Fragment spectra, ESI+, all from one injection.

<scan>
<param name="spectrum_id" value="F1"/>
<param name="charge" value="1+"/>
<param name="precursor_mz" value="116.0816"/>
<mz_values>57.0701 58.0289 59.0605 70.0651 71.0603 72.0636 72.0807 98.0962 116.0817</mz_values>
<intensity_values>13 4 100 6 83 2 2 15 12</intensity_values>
<ion>"" "C2H4NO+ (C2H6N2 lost)" "C2H7N2+ (C2H3NO lost)" "" "C3H7N2+ (CH3NO lost)" "" "" "" "C4H10N3O+ precursor"</ion>
</scan>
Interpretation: Ion C4H10N3O+, likely [M+H]+ of C4H9N3O; structure open. RT 12.1 min.
Chance of each structure for C4H9N3O [M+H]+: 5-amino-1,3-diazinan-4-one, NC1CNCNC1=O (0.13); not listed (0.87)

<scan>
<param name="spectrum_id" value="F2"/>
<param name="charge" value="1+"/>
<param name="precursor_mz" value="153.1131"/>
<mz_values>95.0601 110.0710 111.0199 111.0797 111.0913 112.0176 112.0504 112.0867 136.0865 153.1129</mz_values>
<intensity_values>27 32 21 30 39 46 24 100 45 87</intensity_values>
<ion>"C5H7N2+ (C2H6N2 lost)" "C5H8N3+ (C2H5N lost)" "" "" "C6H11N2+ (CH2N2 lost)" "" "" "C5H10N3+ (C2H3N lost)" "C7H10N3+ (NH3 lost)" "C7H13N4+ precursor"</ion>
</scan>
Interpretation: Composition C7H13N4+; not identified further. RT 11.2 min.

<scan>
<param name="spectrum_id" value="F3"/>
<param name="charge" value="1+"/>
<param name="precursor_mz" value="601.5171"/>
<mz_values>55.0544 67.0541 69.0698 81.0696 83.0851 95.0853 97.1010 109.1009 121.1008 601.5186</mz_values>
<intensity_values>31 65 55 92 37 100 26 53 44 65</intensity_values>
<ion>"C4H7+" "C5H7+" "C5H9+" "C6H9+" "C6H11+" "C7H11+" "C7H13+" "C8H13+" "C9H13+" "C39H69O4+ precursor"</ion>
</scan>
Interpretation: Ion C39H69O4+, likely [M+H-H2O]+ of C39H70O5; structure open. Class: Glycerolipids. RT 11.5 min.

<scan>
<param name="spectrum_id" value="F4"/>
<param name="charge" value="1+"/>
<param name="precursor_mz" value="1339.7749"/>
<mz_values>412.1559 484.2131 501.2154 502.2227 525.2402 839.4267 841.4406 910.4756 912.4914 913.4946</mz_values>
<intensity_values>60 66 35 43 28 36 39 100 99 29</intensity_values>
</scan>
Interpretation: Unassigned. RT 11.6 min.

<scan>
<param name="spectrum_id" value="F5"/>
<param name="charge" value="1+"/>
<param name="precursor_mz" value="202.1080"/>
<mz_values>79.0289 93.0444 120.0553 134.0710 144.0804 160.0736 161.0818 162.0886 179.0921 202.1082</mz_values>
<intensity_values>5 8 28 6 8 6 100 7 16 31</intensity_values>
<ion>"C4H3N2+" "C5H5N2+" "C6H6N3+ (C4H6N2 lost)" "C7H8N3+ (C3H4N2 lost)" "" "" "C8H9N4+ (C2H3N lost)" "" "" "C10H12N5+ precursor"</ion>
</scan>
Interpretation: Composition C10H12N5+; not identified further. RT 11.8 min.

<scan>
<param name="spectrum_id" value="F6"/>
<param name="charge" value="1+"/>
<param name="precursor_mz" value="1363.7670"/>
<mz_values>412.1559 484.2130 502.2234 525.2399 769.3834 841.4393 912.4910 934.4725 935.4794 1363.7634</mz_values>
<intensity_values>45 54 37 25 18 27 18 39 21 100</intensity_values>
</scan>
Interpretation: Unassigned. RT 11.6 min.

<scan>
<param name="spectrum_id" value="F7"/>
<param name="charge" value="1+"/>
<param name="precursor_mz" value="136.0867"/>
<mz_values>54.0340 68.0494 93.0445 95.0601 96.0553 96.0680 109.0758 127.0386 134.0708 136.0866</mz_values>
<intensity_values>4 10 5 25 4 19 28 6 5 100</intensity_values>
<ion>"C3H4N+ (C4H6N2 lost)" "C4H6N+ (C3H4N2 lost)" "C5H5N2+ (C2H5N lost)" "C5H7N2+ (C2H3N lost)" "C4H6N3+ (C3H4 lost)" "" "C6H9N2+ (HCN lost)" "" "" "C7H10N3+ precursor"</ion>
</scan>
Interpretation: Composition C7H10N3+; not identified further. RT 11.3 min.

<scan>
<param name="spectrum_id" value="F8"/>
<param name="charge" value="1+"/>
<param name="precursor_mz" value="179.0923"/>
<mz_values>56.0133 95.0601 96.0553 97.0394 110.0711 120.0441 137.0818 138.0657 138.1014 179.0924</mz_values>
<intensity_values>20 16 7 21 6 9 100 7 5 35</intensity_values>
<ion>"C2H2NO+" "C5H7N2+ (C3H4N2O lost)" "C4H6N3+ (C4H5NO lost)" "C4H5N2O+ (C4H6N2 lost)" "C5H8N3+ (C3H3NO lost)" "C7H6NO+ (CH5N3 lost)" "C6H9N4+ (C2H2O lost)" "C6H8N3O+ (C2H3N lost)" "" "C8H11N4O+ precursor"</ion>
</scan>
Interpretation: Composition C8H11N4O+; not identified further. RT 11.3 min.

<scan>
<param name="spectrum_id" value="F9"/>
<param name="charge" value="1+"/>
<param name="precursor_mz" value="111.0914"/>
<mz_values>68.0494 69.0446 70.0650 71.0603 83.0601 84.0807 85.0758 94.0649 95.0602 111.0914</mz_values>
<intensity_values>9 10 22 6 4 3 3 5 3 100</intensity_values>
<ion>"C4H6N+ (C2H5N lost)" "C3H5N2+ (C3H6 lost)" "C4H8N+ (C2H3N lost)" "C3H7N2+ (C3H4 lost)" "C4H7N2+ (C2H4 lost)" "C5H10N+ (HCN lost)" "C4H9N2+ (C2H2 lost)" "C6H8N+ (NH3 lost)" "C5H7N2+ (CH4 lost)" "C6H11N2+ precursor"</ion>
</scan>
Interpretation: Composition C6H11N2+; not identified further. RT 11.6 min.

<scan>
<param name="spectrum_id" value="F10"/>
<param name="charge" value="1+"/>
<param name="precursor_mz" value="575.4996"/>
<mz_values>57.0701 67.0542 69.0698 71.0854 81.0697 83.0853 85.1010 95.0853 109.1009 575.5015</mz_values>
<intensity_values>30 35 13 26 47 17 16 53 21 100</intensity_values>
<ion>"C4H9+" "C5H7+" "C5H9+" "C5H11+" "C6H9+" "C6H11+" "C6H13+" "C7H11+" "C8H13+" "C37H67O4+ precursor"</ion>
</scan>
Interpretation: Ion C37H67O4+, likely [M+H-H2O]+ of C37H68O5; structure open. Class: Glycerolipids. RT 11.5 min.

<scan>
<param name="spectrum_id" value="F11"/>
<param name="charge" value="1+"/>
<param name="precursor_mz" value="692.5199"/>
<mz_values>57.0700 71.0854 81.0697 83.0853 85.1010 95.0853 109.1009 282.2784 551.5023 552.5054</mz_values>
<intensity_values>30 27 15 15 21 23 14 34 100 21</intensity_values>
<ion>"C4H9+" "C5H11+" "C6H9+" "C6H11+" "C6H13+" "C7H11+" "C8H13+" "C18H36NO+" "C35H67O4+" ""</ion>
</scan>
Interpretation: [M+H]+ of PE 32:0, C37H74NO8P (rule-based lipid annotation). RT 12.1 min.

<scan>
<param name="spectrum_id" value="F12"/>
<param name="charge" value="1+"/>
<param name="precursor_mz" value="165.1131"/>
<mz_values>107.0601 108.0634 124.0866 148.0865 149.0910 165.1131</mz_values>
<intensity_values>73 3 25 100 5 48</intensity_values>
<ion>"C6H7N2+ (C2H6N2 lost)" "" "C6H10N3+ (C2H3N lost)" "C8H10N3+ (NH3 lost)" "" "C8H13N4+ precursor"</ion>
</scan>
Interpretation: Composition C8H13N4+; not identified further. RT 12.1 min.

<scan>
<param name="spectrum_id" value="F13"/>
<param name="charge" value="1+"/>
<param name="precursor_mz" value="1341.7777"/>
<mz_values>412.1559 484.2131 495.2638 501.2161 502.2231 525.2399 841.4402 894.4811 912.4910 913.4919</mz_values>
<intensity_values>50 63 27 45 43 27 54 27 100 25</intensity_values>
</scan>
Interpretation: Not annotated. RT 11.4 min.

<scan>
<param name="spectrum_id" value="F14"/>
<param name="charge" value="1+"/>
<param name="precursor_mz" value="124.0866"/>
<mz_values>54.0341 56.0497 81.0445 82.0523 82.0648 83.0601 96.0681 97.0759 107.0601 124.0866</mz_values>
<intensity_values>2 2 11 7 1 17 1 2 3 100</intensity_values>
<ion>"C3H4N+ (C3H6N2 lost)" "C3H6N+ (C3H4N2 lost)" "C4H5N2+ (C2H5N lost)" "" "C5H8N+ (CH2N2 lost)" "C4H7N2+ (C2H3N lost)" "" "C5H9N2+ (HCN lost)" "C6H7N2+ (NH3 lost)" "C6H10N3+ precursor"</ion>
</scan>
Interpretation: Composition C6H10N3+; not identified further. RT 11.5 min.

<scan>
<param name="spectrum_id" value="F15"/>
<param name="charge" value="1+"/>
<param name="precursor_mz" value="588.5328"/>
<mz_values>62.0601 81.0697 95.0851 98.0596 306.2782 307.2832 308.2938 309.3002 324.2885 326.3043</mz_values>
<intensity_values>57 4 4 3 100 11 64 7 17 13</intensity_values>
<ion>"C2H8NO+" "C6H9+" "C7H11+" "" "C20H36NO+" "" "C20H38NO+" "" "C20H38NO2+" "C20H40NO2+"</ion>
</scan>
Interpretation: Ion C38H70NO3+, likely [M+H]+ of C38H69NO3; structure open. Class: Fatty Acyls. RT 11.4 min.
Chance of each structure for C38H69NO3 [M+H]+: CCCCCC=CCC=CCCCCCCCC(=O)NCCOC(=O)CCCCCCCC=CCCCCCCCC (in silico) (0.19); not listed (0.81)

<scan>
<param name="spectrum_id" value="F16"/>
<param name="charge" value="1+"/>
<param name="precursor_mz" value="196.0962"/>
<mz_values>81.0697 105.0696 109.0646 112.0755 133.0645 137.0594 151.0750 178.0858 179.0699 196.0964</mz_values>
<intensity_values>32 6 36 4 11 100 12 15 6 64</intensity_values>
<ion>"C6H9+" "C8H9+ (C2H5NO3 lost)" "C7H9O+ (C3H5NO2 lost)" "C6H10NO+ (C4H4O2 lost)" "C9H9O+ (CH5NO2 lost)" "C8H9O2+ (C2H5NO lost)" "C9H11O2+ (CH3NO lost)" "C10H12NO2+ (H2O lost)" "C10H11O3+ (NH3 lost)" "C10H14NO3+ precursor"</ion>
</scan>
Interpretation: Composition C10H14NO3+; not identified further. RT 11.7 min.

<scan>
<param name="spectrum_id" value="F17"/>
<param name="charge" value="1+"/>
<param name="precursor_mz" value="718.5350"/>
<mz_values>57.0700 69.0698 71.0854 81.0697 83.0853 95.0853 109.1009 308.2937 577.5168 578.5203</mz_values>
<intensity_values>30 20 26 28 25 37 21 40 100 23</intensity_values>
<ion>"C4H9+" "C5H9+" "C5H11+" "C6H9+" "C6H11+" "C7H11+" "C8H13+" "C20H38NO+" "C37H69O4+" ""</ion>
</scan>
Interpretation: [M+H]+ of PE 34:1, C39H76NO8P (rule-based lipid annotation). RT 12.1 min.

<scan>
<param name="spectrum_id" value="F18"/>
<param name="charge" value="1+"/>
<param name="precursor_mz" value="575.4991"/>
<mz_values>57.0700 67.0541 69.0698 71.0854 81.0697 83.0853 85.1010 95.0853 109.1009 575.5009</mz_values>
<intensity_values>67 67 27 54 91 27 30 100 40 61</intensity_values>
<ion>"C4H9+" "C5H7+" "C5H9+" "C5H11+" "C6H9+" "C6H11+" "C6H13+" "C7H11+" "C8H13+" "C37H67O4+ precursor"</ion>
</scan>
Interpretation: Composition C37H67O4+; not identified further. RT 12.0 min.

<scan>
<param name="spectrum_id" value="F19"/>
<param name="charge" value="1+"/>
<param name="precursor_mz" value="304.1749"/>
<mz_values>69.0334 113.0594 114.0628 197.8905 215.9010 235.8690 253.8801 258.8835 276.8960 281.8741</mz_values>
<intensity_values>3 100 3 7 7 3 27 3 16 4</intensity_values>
<ion>"" "C6H9O2+" "" "" "" "" "" "" "" ""</ion>
</scan>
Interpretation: Ion C14H26NO6+, likely [M+NH4]+ of C14H22O6; structure open. RT 12.3 min.
Chance of each structure for C14H22O6 [M+NH4]+: C=C(C)C(=O)OCCOCCOCCOC(=O)C(=C)C (0.57); not listed (0.43)

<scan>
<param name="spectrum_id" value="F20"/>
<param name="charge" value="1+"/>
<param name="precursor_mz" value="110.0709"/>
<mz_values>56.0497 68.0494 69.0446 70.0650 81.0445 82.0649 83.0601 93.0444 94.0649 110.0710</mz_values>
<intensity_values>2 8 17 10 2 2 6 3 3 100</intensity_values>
<ion>"C3H6N+ (C2H2N2 lost)" "C4H6N+ (CH2N2 lost)" "C3H5N2+ (C2H3N lost)" "C4H8N+ (CN2 lost)" "C4H5N2+ (CH3N lost)" "" "C4H7N2+ (HCN lost)" "C5H5N2+ (NH3 lost)" "" "C5H8N3+ precursor"</ion>
</scan>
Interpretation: Composition C5H8N3+; not identified further. RT 11.1 min.

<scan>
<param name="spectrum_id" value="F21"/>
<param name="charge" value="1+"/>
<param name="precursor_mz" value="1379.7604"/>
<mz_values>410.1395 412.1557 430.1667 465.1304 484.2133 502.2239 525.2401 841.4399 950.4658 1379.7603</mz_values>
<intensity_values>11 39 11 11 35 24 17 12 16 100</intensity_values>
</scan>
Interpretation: Unknown. RT 11.7 min.

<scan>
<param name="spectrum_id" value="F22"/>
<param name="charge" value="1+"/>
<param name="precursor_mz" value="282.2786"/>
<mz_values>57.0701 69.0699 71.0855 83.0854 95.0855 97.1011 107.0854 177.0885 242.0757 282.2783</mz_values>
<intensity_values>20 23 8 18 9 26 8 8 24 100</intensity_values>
<ion>"C4H9+" "C5H9+" "C5H11+" "C6H11+" "C7H11+" "C7H13+" "C8H11+" "" "" "C18H36NO+ precursor"</ion>
</scan>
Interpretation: Composition C18H36NO+; not identified further. RT 11.8 min.

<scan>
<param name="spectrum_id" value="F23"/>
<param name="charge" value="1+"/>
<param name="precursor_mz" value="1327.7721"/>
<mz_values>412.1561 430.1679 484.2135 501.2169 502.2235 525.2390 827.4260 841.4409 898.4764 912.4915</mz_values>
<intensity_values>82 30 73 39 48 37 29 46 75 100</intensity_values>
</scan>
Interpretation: No annotation. RT 11.7 min.

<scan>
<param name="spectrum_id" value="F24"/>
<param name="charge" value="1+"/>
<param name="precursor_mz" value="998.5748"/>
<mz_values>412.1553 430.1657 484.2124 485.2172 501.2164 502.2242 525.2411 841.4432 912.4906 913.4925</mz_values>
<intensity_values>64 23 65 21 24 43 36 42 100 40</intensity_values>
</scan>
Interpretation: Unknown. RT 11.5 min.

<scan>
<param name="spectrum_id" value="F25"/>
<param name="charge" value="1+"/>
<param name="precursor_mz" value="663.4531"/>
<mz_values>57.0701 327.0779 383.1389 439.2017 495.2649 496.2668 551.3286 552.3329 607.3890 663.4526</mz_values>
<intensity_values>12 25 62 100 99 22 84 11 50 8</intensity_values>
<ion>"" "C18H16O4P+" "C22H24O4P+" "C26H32O4P+" "C30H40O4P+" "" "C34H48O4P+" "" "C38H56O4P+ (C4H8 lost)" "C42H64O4P+ precursor"</ion>
</scan>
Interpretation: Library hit: Tris(2,4-di-tert-butylphenyl)phosphate; C42H63O4P; [M+H]+; CC(C)(C)c1ccc(OP(=O)(Oc2ccc(C(C)(C)C)cc2C(C)(C)C)Oc2ccc(C(C)(C)C)cc2C(C)(C)C)c(C(C)(C)C)c1. Compound class: Organic acids and derivatives > Organic phosphoric acids and derivatives. RT 12.3 min.

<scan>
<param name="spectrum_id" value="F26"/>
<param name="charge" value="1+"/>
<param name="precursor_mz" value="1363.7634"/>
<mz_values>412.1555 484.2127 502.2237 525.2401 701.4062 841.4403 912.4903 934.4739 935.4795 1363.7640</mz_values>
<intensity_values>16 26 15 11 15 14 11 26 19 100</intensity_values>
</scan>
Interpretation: Unassigned. RT 11.2 min.

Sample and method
Instrument: Q Exactive
Study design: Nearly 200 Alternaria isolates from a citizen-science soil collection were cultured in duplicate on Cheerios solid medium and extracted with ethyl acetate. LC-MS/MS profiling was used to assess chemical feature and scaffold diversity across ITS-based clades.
Material: fungal culture extract
Time: 3 weeks
Method: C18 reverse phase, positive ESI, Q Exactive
Extract: ethyl acetate
Run type: medium control
Project: Chemical and Genetic Fungal Diversity
Accession: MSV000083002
